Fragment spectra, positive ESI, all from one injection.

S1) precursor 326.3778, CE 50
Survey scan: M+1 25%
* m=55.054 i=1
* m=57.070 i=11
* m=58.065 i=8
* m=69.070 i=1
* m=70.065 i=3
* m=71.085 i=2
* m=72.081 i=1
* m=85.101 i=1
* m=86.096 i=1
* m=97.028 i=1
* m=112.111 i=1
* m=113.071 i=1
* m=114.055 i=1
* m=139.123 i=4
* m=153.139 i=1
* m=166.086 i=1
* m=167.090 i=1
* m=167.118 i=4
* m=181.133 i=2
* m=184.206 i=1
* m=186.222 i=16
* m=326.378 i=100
[M]+ of C22H48N: Didecyl-dimethylammonium, CCCCCCCCCC[N+](C)(C)CCCCCCCCCC, or an isomer much like it. Class: Organonitrogen compounds. tR 0.8 min.
Possible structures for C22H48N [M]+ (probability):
  Didecyl-dimethylammonium, CCCCCCCCCC[N+](C)(C)CCCCCCCCCC, p=0.92
  other, p=0.08
Annotated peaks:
  326.378: precursor
  186.222: C12H28N+
  184.206: C12H26N+
  86.096: C5H12N+
  85.101: C6H13+
  72.081: C4H10N+
  71.085: C5H11+
  69.070: C5H9+
  58.065: C3H8N+
  57.070: C4H9+
  55.054: C4H7+

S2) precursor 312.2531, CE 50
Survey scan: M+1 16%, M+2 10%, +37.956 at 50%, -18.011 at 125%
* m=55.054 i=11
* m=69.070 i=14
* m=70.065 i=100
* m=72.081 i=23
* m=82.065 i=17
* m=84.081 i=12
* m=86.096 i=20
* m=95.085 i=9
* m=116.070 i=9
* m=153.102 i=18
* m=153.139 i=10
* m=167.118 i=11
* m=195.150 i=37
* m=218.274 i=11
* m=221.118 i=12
Ion formula C18H34NO3+; adduct and structure open. tR 0.8 min.
Annotated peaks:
  116.070: C5H10NO2+
  95.085: C7H11+
  86.096: C5H12N+
  84.081: C5H10N+
  82.065: C5H8N+
  72.081: C4H10N+
  70.065: C4H8N+
  69.070: C5H9+
  55.054: C4H7+

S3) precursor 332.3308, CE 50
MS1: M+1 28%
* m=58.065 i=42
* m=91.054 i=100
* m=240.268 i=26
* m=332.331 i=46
Ion formula C23H42N+; adduct and structure open. tR 0.7 min.
Annotated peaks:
  332.331: precursor
  240.268: C16H34N+ (C7H8 lost)
  91.054: C7H7+
  58.065: C3H8N+

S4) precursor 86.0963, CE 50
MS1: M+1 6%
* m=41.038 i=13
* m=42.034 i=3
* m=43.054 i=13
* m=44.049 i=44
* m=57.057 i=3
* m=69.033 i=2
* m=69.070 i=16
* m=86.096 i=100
Ion formula C5H12N+; adduct and structure open. Possibly formed in the source. tR 0.8 min.
Annotated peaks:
  86.096: precursor
  69.070: C5H9+ (NH3 lost)
  44.049: C2H6N+ (C3H6 lost)
  43.054: C3H7+ (C2H5N lost)
  42.034: C2H4N+ (C3H8 lost)
  41.038: C3H5+ (C2H7N lost)

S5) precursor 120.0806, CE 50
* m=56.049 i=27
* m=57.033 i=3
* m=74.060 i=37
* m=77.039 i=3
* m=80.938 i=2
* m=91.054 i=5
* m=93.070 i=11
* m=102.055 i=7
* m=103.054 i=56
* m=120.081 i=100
Ion formula C8H10N+; adduct and structure open. Possibly formed in the source. tR 0.7 min.
Annotated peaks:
  120.081: precursor
  103.054: C8H7+ (NH3 lost)
  93.070: C7H9+ (HCN lost)
  91.054: C7H7+ (CH3N lost)
  77.039: C6H5+ (C2H5N lost)
  56.049: C3H6N+ (C5H4 lost)

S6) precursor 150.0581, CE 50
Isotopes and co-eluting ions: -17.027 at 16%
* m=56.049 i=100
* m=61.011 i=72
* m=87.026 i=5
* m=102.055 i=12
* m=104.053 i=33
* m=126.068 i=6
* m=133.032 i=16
[M+H]+, C5H11NO2S, CSCCC(N)C(=O)O, Methionine [level 2] No standard was run, so an isomer is possible. tR 0.8 min.
Annotated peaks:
  133.032: C5H9O2S+ (NH3 lost)
  104.053: C4H10NS+ (CH2O2 lost)
  102.055: C4H8NO2+ (CH4S lost)
  61.011: C2H5S+ (C3H7NO2 lost)
  56.049: C3H6N+ (C2H6O2S lost)

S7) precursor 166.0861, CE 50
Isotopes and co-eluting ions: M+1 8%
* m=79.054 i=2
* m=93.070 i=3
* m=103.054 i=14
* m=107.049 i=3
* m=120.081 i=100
Putatively Phenylalanine (C9H11NO2, [M+H]+): NC(Cc1ccccc1)C(=O)O. tR 0.7 min.
Annotated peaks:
  120.081: C8H10N+ (CH2O2 lost)
  107.049: C7H7O+ (C2H5NO lost)
  103.054: C8H7+ (CH5NO2 lost)
  93.070: C7H9+ (C2H3NO2 lost)
  79.054: C6H7+ (C3H5NO2 lost)

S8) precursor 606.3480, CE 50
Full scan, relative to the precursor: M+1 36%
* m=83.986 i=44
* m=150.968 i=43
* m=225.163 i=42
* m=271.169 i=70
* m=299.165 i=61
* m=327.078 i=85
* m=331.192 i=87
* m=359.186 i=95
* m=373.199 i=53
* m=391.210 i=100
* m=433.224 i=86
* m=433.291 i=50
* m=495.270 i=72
No annotation. tR 0.7 min.

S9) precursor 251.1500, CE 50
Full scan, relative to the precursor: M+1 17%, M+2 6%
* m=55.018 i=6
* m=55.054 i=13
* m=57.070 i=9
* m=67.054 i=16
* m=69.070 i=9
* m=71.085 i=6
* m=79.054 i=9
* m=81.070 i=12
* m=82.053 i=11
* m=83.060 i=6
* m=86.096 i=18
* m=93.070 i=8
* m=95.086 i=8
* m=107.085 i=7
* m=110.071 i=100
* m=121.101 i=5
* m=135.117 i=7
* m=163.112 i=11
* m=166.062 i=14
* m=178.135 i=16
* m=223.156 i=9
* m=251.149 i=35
Ion formula C12H19N4O2+; adduct and structure open. tR 0.8 min.
Annotated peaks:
  251.149: precursor
  223.156: C11H19N4O+ (CO lost)
  178.135: C10H16N3+ (C2H3NO2 lost)
  166.062: C7H8N3O2+ (C5H11N lost)
  135.117: C10H15+
  121.101: C9H13+
  110.071: C5H8N3+
  107.085: C8H11+
  95.086: C7H11+
  93.070: C7H9+
  86.096: C5H12N+
  83.060: C4H7N2+
  81.070: C6H9+
  79.054: C6H7+
  71.085: C5H11+
  69.070: C5H9+
  67.054: C5H7+
  57.070: C4H9+
  55.054: C4H7+
  55.018: C3H3O+

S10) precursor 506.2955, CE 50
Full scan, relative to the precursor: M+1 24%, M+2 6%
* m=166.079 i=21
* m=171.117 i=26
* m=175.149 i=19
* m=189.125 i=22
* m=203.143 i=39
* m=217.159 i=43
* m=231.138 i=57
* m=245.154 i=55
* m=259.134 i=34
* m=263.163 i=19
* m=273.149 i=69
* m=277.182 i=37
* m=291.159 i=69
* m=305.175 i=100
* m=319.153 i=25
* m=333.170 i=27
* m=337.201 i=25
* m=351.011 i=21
Not annotated. tR 0.8 min.

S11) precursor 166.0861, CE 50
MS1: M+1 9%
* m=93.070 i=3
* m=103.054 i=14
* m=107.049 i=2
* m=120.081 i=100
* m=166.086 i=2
C9H11NO2, seen as [M+H]+. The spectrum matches Phenylalanine, NC(Cc1ccccc1)C(=O)O (MSI level 2). tR 0.8 min.
Annotated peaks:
  166.086: precursor
  120.081: C8H10N+ (CH2O2 lost)
  107.049: C7H7O+ (C2H5NO lost)
  103.054: C8H7+ (CH5NO2 lost)
  93.070: C7H9+ (C2H3NO2 lost)

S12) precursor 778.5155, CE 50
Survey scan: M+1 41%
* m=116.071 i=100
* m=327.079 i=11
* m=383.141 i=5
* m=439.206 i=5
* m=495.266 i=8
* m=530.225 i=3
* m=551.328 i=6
No annotation. tR 0.7 min.

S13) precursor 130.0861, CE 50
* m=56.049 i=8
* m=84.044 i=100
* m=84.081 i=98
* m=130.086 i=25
Ion formula C6H12NO2+; adduct and structure open. Class: Carboxylic acids and derivatives. Possibly formed in the source. tR 0.7 min.
Annotated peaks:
  130.086: precursor
  84.081: C5H10N+ (CH2O2 lost)
  84.044: C4H6NO+ (C2H6O lost)
  56.049: C3H6N+ (C3H6O2 lost)

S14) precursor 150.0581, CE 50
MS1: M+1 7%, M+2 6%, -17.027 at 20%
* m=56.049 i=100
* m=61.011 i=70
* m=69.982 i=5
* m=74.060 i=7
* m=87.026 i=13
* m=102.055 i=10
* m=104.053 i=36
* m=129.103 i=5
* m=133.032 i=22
Methionine, C5H11NO2S, [M+H]+, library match (level 2). SMILES CSCCC(N)C(=O)O. tR 0.7 min.
Annotated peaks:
  133.032: C5H9O2S+ (NH3 lost)
  104.053: C4H10NS+ (CH2O2 lost)
  102.055: C4H8NO2+ (CH4S lost)
  87.026: C4H7S+ (CH5NO2 lost)
  74.060: C3H8NO+ (C2H4OS lost)
  61.011: C2H5S+ (C3H7NO2 lost)
  56.049: C3H6N+ (C2H6O2S lost)

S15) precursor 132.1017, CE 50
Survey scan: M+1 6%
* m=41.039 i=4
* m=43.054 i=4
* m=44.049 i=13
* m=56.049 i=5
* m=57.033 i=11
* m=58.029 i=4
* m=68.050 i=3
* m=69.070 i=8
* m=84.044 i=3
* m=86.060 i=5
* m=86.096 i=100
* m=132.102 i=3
Level 3: C6H13NO2 | [M+H]+ | Leucine or isomer | C(N)(CC(C)C)C(=O)O Could also be Norleucine (CCCCC(N)C(=O)O). tR 0.8 min.
Annotated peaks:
  132.102: precursor
  86.096: C5H12N+ (CH2O2 lost)
  69.070: C5H9+ (CH5NO2 lost)
  44.049: C2H6N+ (C4H8O2 lost)
  43.054: C3H7+ (C3H7NO2 lost)
  41.039: C3H5+ (C3H9NO2 lost)

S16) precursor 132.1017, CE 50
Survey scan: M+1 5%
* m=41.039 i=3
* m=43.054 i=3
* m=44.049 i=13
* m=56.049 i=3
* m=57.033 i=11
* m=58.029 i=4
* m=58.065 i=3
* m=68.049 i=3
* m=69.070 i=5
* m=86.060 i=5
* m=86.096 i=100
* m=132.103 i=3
Tentative: Leucine (C6H13NO2, [M+H]+), O=C(O)C(N)CC(C)C, or a close isomer. The isomer Norleucine (CCCCC(N)C(=O)O) fits about as well. tR 0.7 min.
Annotated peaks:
  132.103: precursor
  86.096: C5H12N+ (CH2O2 lost)
  69.070: C5H9+ (CH5NO2 lost)
  44.049: C2H6N+ (C4H8O2 lost)
  43.054: C3H7+ (C3H7NO2 lost)
  41.039: C3H5+ (C3H9NO2 lost)

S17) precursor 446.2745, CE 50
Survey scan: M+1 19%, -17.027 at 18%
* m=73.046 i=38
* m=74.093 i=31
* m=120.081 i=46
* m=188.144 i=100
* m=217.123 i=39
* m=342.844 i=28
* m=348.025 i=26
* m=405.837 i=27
No confident match or formula. tR 0.7 min.

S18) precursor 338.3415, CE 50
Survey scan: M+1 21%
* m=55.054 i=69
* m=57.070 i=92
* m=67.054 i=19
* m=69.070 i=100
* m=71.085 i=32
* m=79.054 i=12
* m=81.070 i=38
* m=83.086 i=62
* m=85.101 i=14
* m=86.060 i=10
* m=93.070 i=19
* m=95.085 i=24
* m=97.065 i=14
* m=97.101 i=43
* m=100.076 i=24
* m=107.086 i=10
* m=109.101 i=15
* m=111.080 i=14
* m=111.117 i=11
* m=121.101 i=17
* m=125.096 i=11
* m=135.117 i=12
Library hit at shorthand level: FA 22:1 amide | C22H43NO | [M+H]+. tR 0.7 min.
Annotated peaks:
  135.117: C10H15+
  125.096: C8H13O+
  121.101: C9H13+
  111.117: C8H15+
  111.080: C7H11O+
  109.101: C8H13+
  107.086: C8H11+
  100.076: C5H10NO+
  97.101: C7H13+
  97.065: C6H9O+
  95.085: C7H11+
  93.070: C7H9+
  86.060: C4H8NO+
  85.101: C6H13+
  83.086: C6H11+
  81.070: C6H9+
  71.085: C5H11+
  69.070: C5H9+
  67.054: C5H7+
  57.070: C4H9+
  55.054: C4H7+

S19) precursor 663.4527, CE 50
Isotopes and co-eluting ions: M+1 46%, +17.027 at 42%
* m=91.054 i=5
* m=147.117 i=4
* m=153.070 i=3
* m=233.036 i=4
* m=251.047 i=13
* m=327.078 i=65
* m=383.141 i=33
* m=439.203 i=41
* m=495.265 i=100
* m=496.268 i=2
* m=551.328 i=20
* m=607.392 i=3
No confident match or formula. tR 0.8 min.

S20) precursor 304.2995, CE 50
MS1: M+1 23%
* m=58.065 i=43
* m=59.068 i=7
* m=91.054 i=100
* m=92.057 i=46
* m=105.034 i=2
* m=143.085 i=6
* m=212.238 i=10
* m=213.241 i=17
[M]+ of C21H38N: Benzododecinium, CCCCCCCCCCCC[N+](C)(C)Cc1ccccc1, or an isomer much like it. tR 0.8 min.
Possible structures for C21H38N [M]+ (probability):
  Benzododecinium, CCCCCCCCCCCC[N+](C)(C)Cc1ccccc1, p=0.50
  other, p=0.50
Annotated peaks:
  91.054: C7H7+
  58.065: C3H8N+

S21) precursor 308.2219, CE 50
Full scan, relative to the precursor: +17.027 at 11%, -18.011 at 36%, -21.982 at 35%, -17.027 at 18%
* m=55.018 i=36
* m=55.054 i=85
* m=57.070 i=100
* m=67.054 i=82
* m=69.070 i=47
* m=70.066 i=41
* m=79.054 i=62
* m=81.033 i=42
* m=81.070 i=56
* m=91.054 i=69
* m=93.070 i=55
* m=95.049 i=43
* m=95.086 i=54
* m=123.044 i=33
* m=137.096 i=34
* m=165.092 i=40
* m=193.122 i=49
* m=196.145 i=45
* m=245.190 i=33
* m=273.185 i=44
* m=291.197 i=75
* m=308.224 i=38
No confident match or formula. tR 0.8 min.

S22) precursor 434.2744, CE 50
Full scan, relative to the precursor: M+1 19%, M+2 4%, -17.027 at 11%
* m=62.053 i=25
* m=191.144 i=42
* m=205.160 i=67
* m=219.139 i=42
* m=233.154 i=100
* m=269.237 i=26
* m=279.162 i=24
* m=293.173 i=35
Unknown. tR 0.7 min.

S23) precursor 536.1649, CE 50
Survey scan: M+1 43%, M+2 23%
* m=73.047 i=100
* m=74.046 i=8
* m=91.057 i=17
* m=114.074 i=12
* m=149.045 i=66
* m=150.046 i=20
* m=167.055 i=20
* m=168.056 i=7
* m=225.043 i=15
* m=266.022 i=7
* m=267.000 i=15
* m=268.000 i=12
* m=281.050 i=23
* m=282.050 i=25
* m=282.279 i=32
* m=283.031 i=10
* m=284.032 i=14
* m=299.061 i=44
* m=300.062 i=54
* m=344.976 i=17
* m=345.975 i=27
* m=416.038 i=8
Unknown. tR 0.8 min.

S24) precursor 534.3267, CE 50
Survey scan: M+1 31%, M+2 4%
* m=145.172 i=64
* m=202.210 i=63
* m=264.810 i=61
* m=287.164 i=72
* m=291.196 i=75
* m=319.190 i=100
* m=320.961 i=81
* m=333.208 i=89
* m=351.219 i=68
Not annotated. tR 0.7 min.

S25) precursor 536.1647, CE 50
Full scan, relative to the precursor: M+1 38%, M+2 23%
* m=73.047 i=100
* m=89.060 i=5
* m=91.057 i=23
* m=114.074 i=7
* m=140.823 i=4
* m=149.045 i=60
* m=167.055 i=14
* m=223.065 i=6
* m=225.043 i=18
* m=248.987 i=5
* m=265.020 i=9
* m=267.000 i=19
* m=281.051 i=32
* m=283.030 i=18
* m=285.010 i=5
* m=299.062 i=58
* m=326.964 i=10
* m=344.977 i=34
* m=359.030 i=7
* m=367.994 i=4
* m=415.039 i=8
Unknown. tR 0.7 min.

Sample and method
Species: Escherichia coli
Instrument: Thermo Orbitrap Exploris 240
Material: culture supernatant
Time: 4 h
Strain: clinical isolate
Dose: 4x MIC
Data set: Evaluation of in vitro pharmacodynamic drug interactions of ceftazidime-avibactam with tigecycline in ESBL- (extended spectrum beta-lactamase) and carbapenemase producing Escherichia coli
